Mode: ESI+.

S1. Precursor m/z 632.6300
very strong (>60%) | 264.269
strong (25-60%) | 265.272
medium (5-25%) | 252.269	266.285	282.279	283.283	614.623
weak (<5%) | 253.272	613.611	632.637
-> Cer 18:1;O2/24:0, C42H83NO3, [M+H-H2O]+; ceramide by its class-specific fragments. Retention time: 24.5 min.

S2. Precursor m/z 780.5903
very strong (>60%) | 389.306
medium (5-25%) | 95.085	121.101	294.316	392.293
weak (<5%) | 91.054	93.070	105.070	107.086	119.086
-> The ion is C45H83NO7P+. Class: Glycerophospholipids. (p = 1.00). Retention time: 22.8 min.

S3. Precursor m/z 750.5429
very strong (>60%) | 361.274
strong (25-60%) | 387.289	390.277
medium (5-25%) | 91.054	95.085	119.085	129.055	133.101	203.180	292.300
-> The ion is C43H77NO7P+. (p = 1.00). Retention time: 20.5 min.

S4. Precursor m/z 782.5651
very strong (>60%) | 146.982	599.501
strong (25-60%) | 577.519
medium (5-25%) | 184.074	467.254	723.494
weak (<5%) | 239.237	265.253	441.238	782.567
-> Lipid PC 34:1 (C42H82NO8P, [M+Na]+); chains and positions are not fixed. (p = 0.97). Retention time: 20.5 min.

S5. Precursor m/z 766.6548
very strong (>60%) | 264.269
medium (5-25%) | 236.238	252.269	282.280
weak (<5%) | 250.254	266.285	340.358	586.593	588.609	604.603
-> Ion C46H88NO7+, likely [M+H-H2O]+ of C46H89NO8; structure open. Class: Sphingolipids. (p = 0.99). Retention time: 23.6 min.

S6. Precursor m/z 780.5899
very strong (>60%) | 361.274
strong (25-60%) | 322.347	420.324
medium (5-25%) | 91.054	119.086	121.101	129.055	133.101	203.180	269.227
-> The ion is C45H83NO7P+. Class: Glycerophospholipids. (p = 1.00). Retention time: 23.1 min.

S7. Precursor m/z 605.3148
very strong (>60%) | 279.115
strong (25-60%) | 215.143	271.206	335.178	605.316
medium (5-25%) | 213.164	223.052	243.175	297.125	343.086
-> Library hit: Bis (2,4-di-tert-butylphenyl) pentaerythritol diphosphite; C33H50O6P2; [M+H]+; CC(C)(C)c1ccc(OP2OCC3(CO2)COP(Oc2ccc(C(C)(C)C)cc2C(C)(C)C)OC3)c(C(C)(C)C)c1. Retention time: 20.6 min.

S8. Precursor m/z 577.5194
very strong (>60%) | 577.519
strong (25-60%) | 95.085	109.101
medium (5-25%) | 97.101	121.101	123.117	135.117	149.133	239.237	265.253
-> The ion is C37H69O4+. Class: Glycerolipids. (p = 1.00). Retention time: 16.7 min.

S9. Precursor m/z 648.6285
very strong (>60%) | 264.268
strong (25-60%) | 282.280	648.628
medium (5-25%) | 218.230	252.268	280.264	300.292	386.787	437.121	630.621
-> [M+H]+ of Cer 18:1;O2/24:1, C42H81NO3 (rule-based lipid annotation). Double-bond positions are not determined. Retention time: 24.5 min.

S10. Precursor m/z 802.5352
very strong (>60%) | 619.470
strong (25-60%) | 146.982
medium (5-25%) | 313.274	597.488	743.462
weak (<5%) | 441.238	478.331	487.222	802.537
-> Ion C44H78NNaO8P+, likely [M+Na]+ of C44H78NO8P; structure open. (p = 0.99). Retention time: 17.6 min.

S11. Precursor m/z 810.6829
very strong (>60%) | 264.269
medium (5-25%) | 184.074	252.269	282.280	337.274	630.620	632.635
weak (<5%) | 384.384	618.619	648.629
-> Level 3: HexCer 18:1;O2/24:1 | C48H91NO8 | [M+H]+. Double-bond positions are not determined. Retention time: 24.2 min.

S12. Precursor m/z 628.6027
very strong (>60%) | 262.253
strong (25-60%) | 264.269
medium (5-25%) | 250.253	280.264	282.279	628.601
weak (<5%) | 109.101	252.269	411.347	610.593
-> Lipid: Cer 42:3;O2 (C42H79NO3, [M+H-H2O]+). Only the total of carbons and double bonds is known. Retention time: 23.7 min.

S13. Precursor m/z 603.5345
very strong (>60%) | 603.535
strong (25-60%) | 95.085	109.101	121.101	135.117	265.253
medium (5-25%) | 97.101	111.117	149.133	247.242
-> Ion C39H71O4+, likely [M+H-H2O]+ of C39H72O5; structure open. Class: Glycerolipids. (p = 0.96). Retention time: 17.0 min.

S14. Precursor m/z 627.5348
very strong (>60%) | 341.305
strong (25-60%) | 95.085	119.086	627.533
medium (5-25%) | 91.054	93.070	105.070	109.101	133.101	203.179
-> Ion C41H71O4+, likely [M+H-H2O]+ of C41H72O5; structure open. (p = 0.95). Retention time: 21.3 min.

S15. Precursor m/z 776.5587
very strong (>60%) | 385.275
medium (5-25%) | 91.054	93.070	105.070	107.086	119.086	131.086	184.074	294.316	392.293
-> The ion is C45H79NO7P+. Class: Glycerophospholipids. (p = 1.00). Retention time: 21.7 min.

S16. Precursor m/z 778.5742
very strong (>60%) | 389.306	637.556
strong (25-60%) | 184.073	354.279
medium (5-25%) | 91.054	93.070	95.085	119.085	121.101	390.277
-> The ion is C45H81NO7P+. Class: Glycerophospholipids. (p = 1.00). Retention time: 21.8 min.

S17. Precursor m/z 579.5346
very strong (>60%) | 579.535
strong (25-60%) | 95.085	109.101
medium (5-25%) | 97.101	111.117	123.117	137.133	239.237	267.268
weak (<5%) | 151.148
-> The ion is C37H71O4+. (p = 1.00). Retention time: 24.4 min.

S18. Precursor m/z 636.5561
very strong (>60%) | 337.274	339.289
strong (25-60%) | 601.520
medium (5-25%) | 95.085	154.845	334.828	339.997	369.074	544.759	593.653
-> [M+NH4]+ of DG 18:1_18:2, C39H70O5 (rule-based lipid annotation). Retention time: 22.6 min.

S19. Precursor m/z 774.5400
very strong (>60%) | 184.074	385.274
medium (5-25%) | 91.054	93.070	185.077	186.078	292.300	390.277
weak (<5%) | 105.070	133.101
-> The ion is C45H77NO7P+. (p = 0.99). Retention time: 19.9 min.

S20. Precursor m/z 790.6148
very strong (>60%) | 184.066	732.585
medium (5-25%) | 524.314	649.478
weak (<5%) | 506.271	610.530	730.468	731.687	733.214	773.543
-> Not annotated. Retention time: 18.6 min.

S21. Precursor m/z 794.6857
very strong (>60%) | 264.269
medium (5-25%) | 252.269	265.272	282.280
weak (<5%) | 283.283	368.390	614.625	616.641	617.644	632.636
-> Ion C48H92NO7+, likely [M+H-H2O]+ of C48H93NO8; structure open. (p = 0.99). Retention time: 24.4 min.

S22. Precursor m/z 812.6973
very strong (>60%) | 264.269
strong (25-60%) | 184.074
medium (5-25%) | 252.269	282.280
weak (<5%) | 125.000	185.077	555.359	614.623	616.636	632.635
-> Level 3: HexCer 18:1;O2/24:0 | C48H93NO8 | [M+H]+. Double-bond positions are not determined. Retention time: 24.4 min.

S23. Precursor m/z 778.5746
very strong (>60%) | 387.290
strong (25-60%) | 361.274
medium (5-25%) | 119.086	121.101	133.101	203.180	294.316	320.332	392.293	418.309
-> The ion is C45H81NO7P+. (p = 1.00). Retention time: 22.0 min.

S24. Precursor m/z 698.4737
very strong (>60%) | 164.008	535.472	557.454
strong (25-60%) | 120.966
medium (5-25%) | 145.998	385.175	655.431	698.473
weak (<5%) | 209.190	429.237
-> Ion C36H70NNaO8P+, likely [M+Na]+ of C36H70NO8P; structure open. (p = 0.99). Retention time: 18.2 min.

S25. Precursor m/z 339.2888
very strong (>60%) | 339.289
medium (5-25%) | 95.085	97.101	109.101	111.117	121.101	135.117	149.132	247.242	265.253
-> The ion is C21H39O3+. (p = 1.00). Retention time: 23.4 min.

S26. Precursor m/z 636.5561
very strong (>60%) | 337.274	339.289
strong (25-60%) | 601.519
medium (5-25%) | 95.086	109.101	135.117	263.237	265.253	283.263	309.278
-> Fragments are those of a diacylglycerol. Mass fits DG 18:1_18:2, C39H70O5, as [M+NH4]+. Retention time: 22.5 min.

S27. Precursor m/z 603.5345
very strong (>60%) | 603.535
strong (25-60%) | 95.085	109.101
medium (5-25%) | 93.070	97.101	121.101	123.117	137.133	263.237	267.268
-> Ion C39H71O4+, likely [M+H-H2O]+ of C39H72O5; structure open. (p = 0.92). Retention time: 17.5 min.

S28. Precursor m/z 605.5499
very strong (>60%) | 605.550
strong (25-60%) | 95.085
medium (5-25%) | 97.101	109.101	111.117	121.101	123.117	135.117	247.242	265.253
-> Ion C39H73O4+, likely [M+H-H2O]+ of C39H74O5; structure open. Class: Glycerolipids. (p = 0.95). Retention time: 24.3 min.

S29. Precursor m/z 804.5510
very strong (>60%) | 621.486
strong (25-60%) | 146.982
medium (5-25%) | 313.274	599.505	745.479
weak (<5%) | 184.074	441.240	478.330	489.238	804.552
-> Ion C44H80NNaO8P+, likely [M+Na]+ of C44H80NO8P; structure open. Class: Glycerophospholipids. (p = 0.95). Retention time: 18.9 min.

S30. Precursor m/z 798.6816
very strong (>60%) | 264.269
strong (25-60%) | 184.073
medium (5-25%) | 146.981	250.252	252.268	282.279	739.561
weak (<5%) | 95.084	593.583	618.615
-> HexCer 18:1;O2/23:0, C47H91NO8, [M+H]+; hexosylceramide by its class-specific fragments. Retention time: 24.0 min.

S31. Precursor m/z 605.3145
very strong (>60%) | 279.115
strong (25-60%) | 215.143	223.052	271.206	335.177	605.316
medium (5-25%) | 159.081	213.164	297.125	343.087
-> [M+H]+ of Bis (2,4-di-tert-butylphenyl) pentaerythritol diphosphite (C33H50O6P2); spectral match. CC(C)(C)c1ccc(OP2OCC3(CO2)COP(Oc2ccc(C(C)(C)C)cc2C(C)(C)C)OC3)c(C(C)(C)C)c1. Retention time: 20.4 min.

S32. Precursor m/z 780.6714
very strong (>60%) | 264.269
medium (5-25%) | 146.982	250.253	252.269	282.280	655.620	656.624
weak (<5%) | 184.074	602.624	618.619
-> Ion C47H90NO7+, likely [M+H-H2O]+ of C47H91NO8; structure open. (p = 0.97). Retention time: 24.2 min.

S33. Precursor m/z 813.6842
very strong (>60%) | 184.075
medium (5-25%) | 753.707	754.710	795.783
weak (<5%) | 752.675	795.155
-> Fragments are those of a sphingomyelin. Mass fits SM 42:2;O2, C47H93N2O6P, as [M+H]+. Retention time: 23.6 min.

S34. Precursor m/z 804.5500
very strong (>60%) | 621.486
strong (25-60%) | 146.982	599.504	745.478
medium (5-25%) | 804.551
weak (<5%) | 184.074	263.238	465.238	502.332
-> Ion C44H80NNaO8P+, likely [M+Na]+ of C44H80NO8P; structure open. Class: Glycerophospholipids. (p = 0.95). Retention time: 17.8 min.

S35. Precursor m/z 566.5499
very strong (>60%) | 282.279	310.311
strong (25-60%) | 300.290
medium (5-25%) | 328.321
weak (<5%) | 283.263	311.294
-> Ion C36H72NO3+, likely [M+H]+ of C36H71NO3; structure open. (p = 0.99). Retention time: 23.6 min.
Chance of each structure for C36H71NO3 [M+H]+: N-hexadecanoyl-N-(2-hydroxyethyl)octadecanamide, CCCCCCCCCCCCCCCCCC(=O)N(CCO)C(=O)CCCCCCCCCCCCCCC 0.06 | CCCCCCCCCCCCCCCCCC(=O)NCCOC(=O)CCCCCCCCCCCCCCC (in silico) 0.03 | CCCCCCCCCCCCCCCCCC(=O)OCCNC(=O)CCCCCCCCCCCCCCC (in silico) 0.03 | not listed 0.88

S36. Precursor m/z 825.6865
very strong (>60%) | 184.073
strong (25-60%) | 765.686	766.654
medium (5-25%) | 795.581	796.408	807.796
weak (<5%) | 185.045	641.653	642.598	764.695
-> Level 4: C48H94N2O6P+. Retention time: 22.7 min.

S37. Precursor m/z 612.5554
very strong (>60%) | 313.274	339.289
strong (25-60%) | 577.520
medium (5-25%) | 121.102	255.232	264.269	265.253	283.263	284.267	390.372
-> Head-group and chain ions give diacylglycerol: DG 16:0_18:1, C37H70O5, [M+NH4]+. Retention time: 23.3 min.

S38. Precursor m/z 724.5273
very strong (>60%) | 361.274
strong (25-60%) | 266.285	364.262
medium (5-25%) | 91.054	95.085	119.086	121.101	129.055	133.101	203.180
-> The ion is C41H75NO7P+. (p = 1.00). Retention time: 20.3 min.

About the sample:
Species: Homo sapiens
Acquired on: LTQ Velos ETD
Method: LC-MS/MS lipidomics positive mode
Material: blood plasma
Clinical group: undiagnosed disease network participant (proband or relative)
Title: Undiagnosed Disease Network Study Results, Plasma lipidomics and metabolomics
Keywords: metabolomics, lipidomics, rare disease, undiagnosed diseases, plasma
